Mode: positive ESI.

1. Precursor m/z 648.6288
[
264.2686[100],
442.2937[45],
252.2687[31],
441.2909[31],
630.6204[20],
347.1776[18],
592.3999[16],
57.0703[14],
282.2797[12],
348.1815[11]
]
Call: Fragments are those of a ceramide. Mass fits Cer 18:1;O2/24:1, C42H81NO3, as [M+H]+. Double-bond positions are not determined.
Assigned peaks: 630.6204 C42H80NO2+ (loss of H2O); 282.2797 C18H36NO+; 264.2686 C18H34N+; 252.2687 C17H34N+; 57.0703 C4H9+

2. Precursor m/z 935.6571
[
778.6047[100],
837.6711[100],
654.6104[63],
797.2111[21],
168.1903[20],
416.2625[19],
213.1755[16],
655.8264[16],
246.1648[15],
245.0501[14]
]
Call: No annotation.

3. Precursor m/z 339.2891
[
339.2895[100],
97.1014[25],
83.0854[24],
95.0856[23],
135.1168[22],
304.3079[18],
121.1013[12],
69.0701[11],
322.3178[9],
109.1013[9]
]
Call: Composition C21H39O3+; not identified further. Likely class: Glycerolipids. (p = 1.00).
Assigned peaks: 339.2895 C21H39O3+ (precursor); 135.1168 C10H15+; 121.1013 C9H13+; 109.1013 C8H13+; 97.1014 C7H13+; 95.0856 C7H11+; 83.0854 C6H11+; 69.0701 C5H9+

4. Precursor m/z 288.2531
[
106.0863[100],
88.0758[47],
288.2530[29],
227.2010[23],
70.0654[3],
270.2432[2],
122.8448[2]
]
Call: Putatively Lauryl diethanolamide (C16H33NO3, [M+H]+): CCCCCCCCCCCC(=O)N(CCO)CCO Chain, branch and double-bond positions are not determined. Belongs to Lipids and lipid-like molecules / Fatty Acyls. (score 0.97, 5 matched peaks).
Assigned peaks: 288.2530 C16H34NO3+ (precursor); 270.2432 C16H32NO2+ (loss of H2O); 227.2010 C14H27O2+ (loss of C2H7NO); 106.0863 C4H12NO2+ (loss of C12H22O); 88.0758 C4H10NO+; 70.0654 C4H8N+

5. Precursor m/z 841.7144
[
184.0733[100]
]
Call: [M+H]+ of SM 44:2;O2, C49H97N2O6P. (p = 0.92).
Assigned peaks: 184.0733 C5H15NO4P+

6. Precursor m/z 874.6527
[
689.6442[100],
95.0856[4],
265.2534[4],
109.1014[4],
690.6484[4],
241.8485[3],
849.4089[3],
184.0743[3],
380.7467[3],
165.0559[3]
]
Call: PS 42:1, C48H92NO10P, [M+H]+; phosphatidylserine by its class-specific fragments. Sum composition; the individual chains are not resolved.
Assigned peaks: 689.6442 C45H85O4+ (loss of C3H8NO6P); 265.2534 C18H33O+; 95.0856 C7H11+

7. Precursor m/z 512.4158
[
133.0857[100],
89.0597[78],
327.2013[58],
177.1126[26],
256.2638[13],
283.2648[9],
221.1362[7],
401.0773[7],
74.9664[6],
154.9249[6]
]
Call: Likely formula C26H54O8 ([M+NH4]+, ion C26H58NO8+). Likely class: Organooxygen compounds. (p = 0.94).
Assigned peaks: 327.2013 C14H31O8+ (loss of C12H27N); 256.2638 C16H34NO+; 177.1126 C8H17O4+; 133.0857 C6H13O3+; 89.0597 C4H9O2+
Candidates for C26H54O8 [M+NH4]+, with the chance of each: 0.30 Dodecylheptaglycol, CCCCCCCCCCCCOCCOCCOCCOCCOCCOCCOCCO; 0.05 CCCCCCCCCCC(C)OCCOCCOCCOCCOCCOCCOCCO (in silico); 0.65 none of these

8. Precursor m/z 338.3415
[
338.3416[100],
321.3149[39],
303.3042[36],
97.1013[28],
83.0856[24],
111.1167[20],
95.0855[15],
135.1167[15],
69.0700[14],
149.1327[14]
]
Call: FA 22:1 amide, C22H43NO, [M+H]+ (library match). (fatty acid amide).
Assigned peaks: 338.3416 C22H44NO+ (precursor); 321.3149 C22H41O+ (loss of NH3); 303.3042 C22H39+ (loss of H2O + NH3); 149.1327 C11H17+ (loss of C11H27NO); 135.1167 C10H15+; 111.1167 C8H15+; 97.1013 C7H13+; 95.0855 C7H11+; 83.0856 C6H11+; 69.0700 C5H9+

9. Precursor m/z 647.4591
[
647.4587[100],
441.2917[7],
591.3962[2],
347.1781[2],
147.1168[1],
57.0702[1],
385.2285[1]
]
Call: Likely formula C42H63O3P ([M+H]+, ion C42H64O3P+). Likely class: Benzene and substituted derivatives. (p = 0.96).
Assigned peaks: 647.4587 C42H64O3P+ (precursor); 591.3962 C38H56O3P+ (loss of C4H8); 147.1168 C11H15+; 57.0702 C4H9+
Candidates for C42H63O3P [M+H]+, with the chance of each: 0.44 Irgafos 168, CC(C)(C)c1ccc(OP(Oc2ccc(C(C)(C)C)cc2C(C)(C)C)Oc2ccc(C(C)(C)C)cc2C(C)(C)C)c(C(C)(C)C)c1; 0.03 tris(3,5-ditert-butylphenyl) phosphite, CC(C)(C)c1cc(OP(Oc2cc(C(C)(C)C)cc(C(C)(C)C)c2)Oc2cc(C(C)(C)C)cc(C(C)(C)C)c2)cc(C(C)(C)C)c1; 0.53 none of these

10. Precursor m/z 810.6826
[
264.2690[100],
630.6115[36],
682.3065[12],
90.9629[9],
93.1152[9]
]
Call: Lipid: HexCer 18:1;O2/24:1 (C48H91NO8, [M+H]+).
Assigned peaks: 630.6115 C46H78+•; 264.2690 C18H34N+

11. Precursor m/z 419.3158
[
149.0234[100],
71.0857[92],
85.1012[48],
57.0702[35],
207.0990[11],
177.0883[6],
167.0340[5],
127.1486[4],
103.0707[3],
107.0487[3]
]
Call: Formula only (level 4): C26H42O4, [M+H]+.
Assigned peaks: 167.0340 C8H7O4+; 149.0234 C8H5O3+; 85.1012 C6H13+; 71.0857 C5H11+; 57.0702 C4H9+

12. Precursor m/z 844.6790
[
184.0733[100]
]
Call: Likely formula C48H94NO8P ([M+H]+, ion C48H95NO8P+). Likely class: Glycerophospholipids. (p = 1.00).
Assigned peaks: 184.0733 C5H15NO4P+

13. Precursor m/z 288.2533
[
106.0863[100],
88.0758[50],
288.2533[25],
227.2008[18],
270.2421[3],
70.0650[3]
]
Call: Lauryl diethanolamide, C16H33NO3, [M+H]+, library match (level 2). SMILES CCCCCCCCCCCC(=O)N(CCO)CCO Chain isomers are possible. Belongs to Lipids and lipid-like molecules > Fatty Acyls. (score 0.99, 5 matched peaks).
Assigned peaks: 288.2533 C16H34NO3+ (precursor); 270.2421 C16H32NO2+ (loss of H2O); 227.2008 C14H27O2+ (loss of C2H7NO); 106.0863 C4H12NO2+ (loss of C12H22O); 88.0758 C4H10NO+; 70.0650 C4H8N+

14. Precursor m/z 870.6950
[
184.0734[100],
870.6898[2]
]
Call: Likely formula C50H96NO8P ([M+H]+, ion C50H97NO8P+). Likely class: Glycerophospholipids. (p = 0.90).
Assigned peaks: 870.6898 C50H97NO8P+ (precursor); 184.0734 C5H15NO4P+

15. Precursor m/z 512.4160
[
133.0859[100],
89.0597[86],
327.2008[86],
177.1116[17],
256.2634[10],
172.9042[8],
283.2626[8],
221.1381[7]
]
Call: Likely formula C26H54O8 ([M+NH4]+, ion C26H58NO8+). Likely class: Organooxygen compounds. (p = 0.95).
Assigned peaks: 327.2008 C14H31O8+ (loss of C12H27N); 256.2634 C16H34NO+; 221.1381 C10H21O5+; 177.1116 C8H17O4+; 133.0859 C6H13O3+; 89.0597 C4H9O2+
Candidates for C26H54O8 [M+NH4]+, with the chance of each: 0.30 Dodecylheptaglycol, CCCCCCCCCCCCOCCOCCOCCOCCOCCOCCOCCO; 0.05 CCCCCCCCCCC(C)OCCOCCOCCOCCOCCOCCOCCO (in silico); 0.65 none of these

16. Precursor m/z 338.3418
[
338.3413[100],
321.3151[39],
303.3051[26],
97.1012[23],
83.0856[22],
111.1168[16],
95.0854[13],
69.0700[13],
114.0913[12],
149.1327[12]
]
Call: FA 22:1 amide, C22H43NO, [M+H]+ (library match). Belongs to fatty acid amide.
Assigned peaks: 338.3413 C22H44NO+ (precursor); 321.3151 C22H41O+ (loss of NH3); 303.3051 C22H39+ (loss of H2O + NH3); 149.1327 C11H17+ (loss of C11H27NO); 114.0913 C6H12NO+; 111.1168 C8H15+; 97.1012 C7H13+; 95.0854 C7H11+; 83.0856 C6H11+; 69.0700 C5H9+

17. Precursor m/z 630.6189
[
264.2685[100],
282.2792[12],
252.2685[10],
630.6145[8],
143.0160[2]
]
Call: ceramide; Cer 18:1;O2/24:1; C42H81NO3; [M+H-H2O]+.
Assigned peaks: 630.6145 C42H80NO2+ (precursor); 282.2792 C18H36NO+; 264.2685 C18H34N+; 252.2685 C17H34N+

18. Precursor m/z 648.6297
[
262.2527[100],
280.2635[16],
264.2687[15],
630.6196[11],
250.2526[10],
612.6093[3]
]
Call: Likely formula C42H81NO3 ([M+H]+, ion C42H82NO3+). Likely class: Fatty Acyls. (p = 1.00).
Assigned peaks: 630.6196 C42H80NO2+ (loss of H2O); 280.2635 C18H34NO+; 264.2687 C18H34N+; 262.2527 C18H32N+; 250.2526 C17H32N+

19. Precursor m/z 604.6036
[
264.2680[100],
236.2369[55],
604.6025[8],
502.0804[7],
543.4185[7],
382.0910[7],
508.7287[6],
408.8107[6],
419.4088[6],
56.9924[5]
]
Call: Lipid: Cer 40:1;O2 (C40H79NO3, [M+H-H2O]+).
Assigned peaks: 604.6025 C40H78NO2+ (precursor); 264.2680 C18H34N+; 236.2369 C16H30N+

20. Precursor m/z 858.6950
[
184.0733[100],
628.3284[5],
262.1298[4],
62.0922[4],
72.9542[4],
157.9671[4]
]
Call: Lipid: PC 41:1 (C49H96NO8P, [M+H]+).
Assigned peaks: 184.0733 C5H15NO4P+

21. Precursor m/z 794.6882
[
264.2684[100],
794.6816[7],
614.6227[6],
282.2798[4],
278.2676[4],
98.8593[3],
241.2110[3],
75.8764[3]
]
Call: Likely formula C48H93NO8 ([M+H-H2O]+, ion C48H92NO7+). Likely class: Sphingolipids. (p = 0.95).
Assigned peaks: 794.6816 C48H92NO7+ (precursor); 614.6227 C42H80NO+ (loss of C6H12O6); 282.2798 C18H36NO+; 264.2684 C18H34N+

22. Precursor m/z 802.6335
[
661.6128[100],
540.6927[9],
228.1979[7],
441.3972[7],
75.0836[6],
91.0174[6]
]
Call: [M+H]+ of PE 40:1, C45H88NO8P (rule-based lipid annotation). Only the total of carbons and double bonds is known.
Assigned peaks: 661.6128 C43H81O4+ (loss of C2H8NO4P)

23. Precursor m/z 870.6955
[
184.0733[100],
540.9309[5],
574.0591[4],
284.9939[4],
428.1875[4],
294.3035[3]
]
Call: phosphatidylcholine; PC 42:2; C50H96NO8P; [M+H]+. Only the total of carbons and double bonds is known.
Assigned peaks: 184.0733 C5H15NO4P+

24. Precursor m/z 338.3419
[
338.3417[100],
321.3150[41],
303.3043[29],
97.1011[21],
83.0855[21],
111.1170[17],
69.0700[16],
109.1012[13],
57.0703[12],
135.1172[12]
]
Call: C22H43NO, seen as [M+H]+: FA 22:1 amide. The chain is known only by its carbons and double bonds. Belongs to fatty acid amide.
Assigned peaks: 338.3417 C22H44NO+ (precursor); 321.3150 C22H41O+ (loss of NH3); 303.3043 C22H39+ (loss of H2O + NH3); 135.1172 C10H15+; 111.1170 C8H15+; 109.1012 C8H13+; 97.1011 C7H13+; 83.0855 C6H11+; 69.0700 C5H9+; 57.0703 C4H9+

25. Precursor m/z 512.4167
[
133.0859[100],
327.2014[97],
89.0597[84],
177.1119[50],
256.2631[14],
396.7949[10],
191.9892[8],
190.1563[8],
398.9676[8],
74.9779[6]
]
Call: Likely formula C26H54O8 ([M+NH4]+, ion C26H58NO8+). Likely class: Organooxygen compounds. (p = 0.94).
Assigned peaks: 327.2014 C14H31O8+ (loss of C12H27N); 256.2631 C16H34NO+; 177.1119 C8H17O4+; 133.0859 C6H13O3+; 89.0597 C4H9O2+
Candidates for C26H54O8 [M+NH4]+, with the chance of each: 0.30 Dodecylheptaglycol, CCCCCCCCCCCCOCCOCCOCCOCCOCCOCCOCCO; 0.05 CCCCCCCCCCC(C)OCCOCCOCCOCCOCCOCCOCCO (in silico); 0.65 none of these

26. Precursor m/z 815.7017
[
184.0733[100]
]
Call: SM 42:1;O2, C47H95N2O6P, [M+H]+; sphingomyelin by its class-specific fragments. Sum composition; the individual chains are not resolved.
Assigned peaks: 184.0733 C5H15NO4P+

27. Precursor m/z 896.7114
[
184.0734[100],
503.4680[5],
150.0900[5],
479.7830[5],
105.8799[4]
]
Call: [M+H]+ of PC 44:3, C52H98NO8P (rule-based lipid annotation).
Assigned peaks: 503.4680 C30H63O5+; 184.0734 C5H15NO4P+

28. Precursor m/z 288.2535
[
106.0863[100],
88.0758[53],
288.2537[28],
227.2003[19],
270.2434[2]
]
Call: Neutral formula C16H33NO3 ([M+H]+); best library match Lauryl diethanolamide, SMILES C(CCCCCCCCCC)C(=O)N(CCO)CCO. Branching and double-bond position are not determined by this spectrum. (Lipids and lipid-like molecules > Fatty Acyls). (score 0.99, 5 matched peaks).
Assigned peaks: 288.2537 C16H34NO3+ (precursor); 270.2434 C16H32NO2+ (loss of H2O); 227.2003 C14H27O2+ (loss of C2H7NO); 106.0863 C4H12NO2+ (loss of C12H22O); 88.0758 C4H10NO+

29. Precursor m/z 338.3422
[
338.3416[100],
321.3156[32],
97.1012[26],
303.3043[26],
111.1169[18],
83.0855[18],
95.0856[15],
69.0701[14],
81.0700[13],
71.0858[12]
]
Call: Lipid FA 22:1 amide (C22H43NO, [M+H]+), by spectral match. The chain is known only by its carbons and double bonds. Compound class: fatty acid amide.
Assigned peaks: 338.3416 C22H44NO+ (precursor); 321.3156 C22H41O+ (loss of NH3); 303.3043 C22H39+ (loss of H2O + NH3); 111.1169 C8H15+; 97.1012 C7H13+; 95.0856 C7H11+; 83.0855 C6H11+; 81.0700 C6H9+; 71.0858 C5H11+; 69.0701 C5H9+

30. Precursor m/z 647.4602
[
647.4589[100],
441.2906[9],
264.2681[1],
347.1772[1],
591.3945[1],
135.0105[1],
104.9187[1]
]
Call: Likely formula C42H63O3P ([M+H]+, ion C42H64O3P+). Likely class: Benzene and substituted derivatives. (p = 0.93).
Assigned peaks: 647.4589 C42H64O3P+ (precursor); 591.3945 C38H56O3P+ (loss of C4H8); 347.1772 C20H28O3P+
Candidates for C42H63O3P [M+H]+, with the chance of each: 0.42 Irgafos 168, CC(C)(C)c1ccc(OP(Oc2ccc(C(C)(C)C)cc2C(C)(C)C)Oc2ccc(C(C)(C)C)cc2C(C)(C)C)c(C(C)(C)C)c1; 0.03 tris(3,5-ditert-butylphenyl) phosphite, CC(C)(C)c1cc(OP(Oc2cc(C(C)(C)C)cc(C(C)(C)C)c2)Oc2cc(C(C)(C)C)cc(C(C)(C)C)c2)cc(C(C)(C)C)c1; 0.55 none of these

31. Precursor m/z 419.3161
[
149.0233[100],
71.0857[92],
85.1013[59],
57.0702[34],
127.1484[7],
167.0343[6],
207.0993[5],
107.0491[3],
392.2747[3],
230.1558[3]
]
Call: Precursor ion composition C26H43O4+; no structure assigned.
Assigned peaks: 167.0343 C8H7O4+; 149.0233 C8H5O3+; 127.1484 C9H19+; 85.1013 C6H13+; 71.0857 C5H11+; 57.0702 C4H9+

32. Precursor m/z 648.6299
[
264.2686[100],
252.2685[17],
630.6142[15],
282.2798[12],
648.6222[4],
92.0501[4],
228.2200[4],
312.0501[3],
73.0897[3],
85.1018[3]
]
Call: Level 3: Cer 18:1;O2/24:1 | C42H81NO3 | [M+H]+.
Assigned peaks: 648.6222 C42H82NO3+ (precursor); 282.2798 C18H36NO+; 264.2686 C18H34N+; 252.2685 C17H34N+

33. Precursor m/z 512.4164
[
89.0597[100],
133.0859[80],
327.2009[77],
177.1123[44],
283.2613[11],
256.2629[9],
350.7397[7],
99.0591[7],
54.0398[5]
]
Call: Likely formula C26H54O8 ([M+NH4]+, ion C26H58NO8+). Likely class: Organooxygen compounds. (p = 0.95).
Assigned peaks: 327.2009 C14H31O8+ (loss of C12H27N); 256.2629 C16H34NO+; 177.1123 C8H17O4+; 133.0859 C6H13O3+; 89.0597 C4H9O2+
Candidates for C26H54O8 [M+NH4]+, with the chance of each: 0.30 Dodecylheptaglycol, CCCCCCCCCCCCOCCOCCOCCOCCOCCOCCOCCO; 0.05 CCCCCCCCCCC(C)OCCOCCOCCOCCOCCOCCOCCO (in silico); 0.65 none of these

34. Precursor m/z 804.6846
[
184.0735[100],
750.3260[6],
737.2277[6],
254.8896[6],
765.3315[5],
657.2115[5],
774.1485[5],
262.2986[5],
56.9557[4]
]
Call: ether phosphatidylcholine; PC O-38:0; C46H94NO7P; [M+H]+. Sum composition; the individual chains are not resolved.
Assigned peaks: 184.0735 C5H15NO4P+

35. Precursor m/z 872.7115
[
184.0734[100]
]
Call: [M+H]+ of PC 42:1, C50H98NO8P (rule-based lipid annotation). Sum composition; the individual chains are not resolved.
Assigned peaks: 184.0734 C5H15NO4P+

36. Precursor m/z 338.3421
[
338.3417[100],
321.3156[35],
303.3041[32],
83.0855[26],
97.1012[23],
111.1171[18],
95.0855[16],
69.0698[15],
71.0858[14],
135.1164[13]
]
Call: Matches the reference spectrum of FA 22:1 amide: C22H43NO, ion [M+H]+. Double-bond position and branching are not determined. Belongs to fatty acid amide.
Assigned peaks: 338.3417 C22H44NO+ (precursor); 321.3156 C22H41O+ (loss of NH3); 303.3041 C22H39+ (loss of H2O + NH3); 135.1164 C10H15+; 111.1171 C8H15+; 97.1012 C7H13+; 95.0855 C7H11+; 83.0855 C6H11+; 71.0858 C5H11+; 69.0698 C5H9+

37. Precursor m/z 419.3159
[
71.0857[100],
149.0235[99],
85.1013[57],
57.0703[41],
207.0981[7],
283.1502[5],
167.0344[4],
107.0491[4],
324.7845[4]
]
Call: Best formula C26H42O4 as [M+H]+; not identified further.
Assigned peaks: 149.0235 C8H5O3+; 85.1013 C6H13+; 71.0857 C5H11+; 57.0703 C4H9+

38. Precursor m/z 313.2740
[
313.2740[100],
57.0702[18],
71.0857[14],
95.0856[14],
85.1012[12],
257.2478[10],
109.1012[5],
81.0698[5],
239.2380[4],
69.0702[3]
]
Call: Composition C19H37O3+; not identified further. Likely class: Glycerolipids. (p = 1.00).
Assigned peaks: 313.2740 C19H37O3+ (precursor); 257.2478 C16H33O2+ (loss of C3H4O); 239.2380 C16H31O+ (loss of C3H6O2); 109.1012 C8H13+; 95.0856 C7H11+; 85.1012 C6H13+; 81.0698 C6H9+; 71.0857 C5H11+; 69.0702 C5H9+; 57.0702 C4H9+

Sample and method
Organism or sample type: Homo sapiens
Acquired on: Thermo Q Exactive Orbitrap
Strain: 22Rv1
Genotype: THEM6 knockout 1 (CRISPR)
Extract: butanol-methanol 1:1
Material: prostate cancer cells
Sample: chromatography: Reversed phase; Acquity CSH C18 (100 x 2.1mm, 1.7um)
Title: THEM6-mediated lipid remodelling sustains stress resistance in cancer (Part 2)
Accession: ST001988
